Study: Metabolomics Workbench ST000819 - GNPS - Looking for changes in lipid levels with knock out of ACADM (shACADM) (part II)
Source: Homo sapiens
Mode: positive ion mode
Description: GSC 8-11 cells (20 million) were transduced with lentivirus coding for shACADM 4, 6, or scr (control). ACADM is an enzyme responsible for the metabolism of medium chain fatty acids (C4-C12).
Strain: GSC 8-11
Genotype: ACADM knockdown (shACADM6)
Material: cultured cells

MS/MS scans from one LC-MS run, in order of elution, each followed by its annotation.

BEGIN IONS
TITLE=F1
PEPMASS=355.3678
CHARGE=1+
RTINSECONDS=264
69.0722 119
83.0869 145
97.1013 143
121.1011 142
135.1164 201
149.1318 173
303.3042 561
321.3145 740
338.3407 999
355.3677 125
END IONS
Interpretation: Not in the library, but it fragments like FA 22:1 amide offset by +17.0265 = +H3N. (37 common, 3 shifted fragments) Ion formula C22H47N2O+. The link is tentative.
Assigned peaks: 355.3677 precursor | 338.3407 C22H44NO+ (NH3 lost) | 149.1318 C11H17+ | 135.1164 C10H15+ | 121.1011 C9H13+ | 97.1013 C7H13+

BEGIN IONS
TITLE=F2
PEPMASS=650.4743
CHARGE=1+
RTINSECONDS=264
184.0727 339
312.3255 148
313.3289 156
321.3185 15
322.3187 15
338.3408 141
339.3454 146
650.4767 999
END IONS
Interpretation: [M+H]+ of PC 26:0, C34H68NO8P (rule-based lipid annotation).
Assigned peaks: 650.4767 precursor | 338.3408 C22H44NO+ | 312.3255 C20H42NO+ | 184.0727 C5H15NO4P+

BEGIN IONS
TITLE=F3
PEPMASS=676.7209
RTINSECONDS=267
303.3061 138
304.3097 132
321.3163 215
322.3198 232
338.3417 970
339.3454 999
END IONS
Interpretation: Unassigned.

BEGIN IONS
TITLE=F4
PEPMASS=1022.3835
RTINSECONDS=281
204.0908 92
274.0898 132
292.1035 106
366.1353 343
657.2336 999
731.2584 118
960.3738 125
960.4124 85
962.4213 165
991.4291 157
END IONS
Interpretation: Unassigned.

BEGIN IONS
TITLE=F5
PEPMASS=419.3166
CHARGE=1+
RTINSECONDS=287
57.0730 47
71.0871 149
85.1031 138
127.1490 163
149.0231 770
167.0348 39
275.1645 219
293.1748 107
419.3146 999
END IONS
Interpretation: The ion is C26H43O4+. Class: Benzene and substituted derivatives.
Assigned peaks: 419.3146 precursor | 293.1748 C17H25O4+ (C9H18 lost) | 275.1645 C17H23O3+ (C9H20O lost) | 167.0348 C8H7O4+ | 149.0231 C8H5O3+ | 127.1490 C9H19+

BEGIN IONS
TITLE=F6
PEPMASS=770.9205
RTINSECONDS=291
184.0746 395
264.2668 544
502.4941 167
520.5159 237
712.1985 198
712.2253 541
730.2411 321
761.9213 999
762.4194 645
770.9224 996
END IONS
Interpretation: Not annotated.

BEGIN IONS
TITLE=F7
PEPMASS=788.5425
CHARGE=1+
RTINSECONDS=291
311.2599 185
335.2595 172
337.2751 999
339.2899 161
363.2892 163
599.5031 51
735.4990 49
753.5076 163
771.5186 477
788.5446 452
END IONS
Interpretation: Ion C42H79NO10P+, likely [M+NH4]+ of C42H75O10P; structure open. Class: Glycerophospholipids.
Assigned peaks: 788.5446 precursor | 771.5186 C42H76O10P+ (NH3 lost) | 753.5076 C42H74O9P+ (H2O + NH3 lost) | 735.4990 C42H72O8P+ (2 H2O + NH3 lost) | 599.5031 C39H67O4+ (C3H12NO6P lost) | 363.2892 C23H39O3+ | 339.2899 C21H39O3+ | 337.2751 C21H37O3+ | 335.2595 C21H35O3+ | 311.2599 C19H35O3+

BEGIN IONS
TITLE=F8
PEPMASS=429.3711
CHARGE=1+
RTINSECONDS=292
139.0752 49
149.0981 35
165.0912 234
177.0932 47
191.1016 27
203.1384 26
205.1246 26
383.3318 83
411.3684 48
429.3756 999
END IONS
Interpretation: The ion is C29H49O2+.
Assigned peaks: 429.3756 precursor | 383.3318 C27H43O+ (C2H6O lost) | 165.0912 C10H13O2+ | 139.0752 C8H11O2+
